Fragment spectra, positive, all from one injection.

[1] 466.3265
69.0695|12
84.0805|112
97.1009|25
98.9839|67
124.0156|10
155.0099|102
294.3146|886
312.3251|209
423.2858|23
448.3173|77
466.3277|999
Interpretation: LPE O-18:1, C23H48NO6P, [M+H]+ (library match). Eluted at 14.6 min.

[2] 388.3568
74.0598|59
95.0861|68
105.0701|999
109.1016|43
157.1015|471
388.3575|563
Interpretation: Ion formula probably C26H46NO+. Eluted at 17.9 min.

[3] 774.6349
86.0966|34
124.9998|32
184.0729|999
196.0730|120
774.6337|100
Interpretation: Likely formula C44H88NO7P ([M+H]+, ion C44H89NO7P+). Class: Glycerophospholipids. Eluted at 18.5 min.

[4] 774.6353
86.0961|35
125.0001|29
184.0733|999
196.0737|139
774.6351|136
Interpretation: Likely formula C44H88NO7P ([M+H]+, ion C44H89NO7P+). Class: Glycerophospholipids. Eluted at 19.6 min.

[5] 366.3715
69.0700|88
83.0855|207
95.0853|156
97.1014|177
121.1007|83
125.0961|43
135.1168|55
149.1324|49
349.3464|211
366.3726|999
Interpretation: Ion formula C24H48NO+; adduct and structure open. Eluted at 20.3 min.

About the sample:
Organism: Orbicella faveolata
Acquired on: impact II
Preparation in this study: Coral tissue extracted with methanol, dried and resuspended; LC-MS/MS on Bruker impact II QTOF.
Material: coral tissue extract
Setting: ECA
Time: Summer
Dataset: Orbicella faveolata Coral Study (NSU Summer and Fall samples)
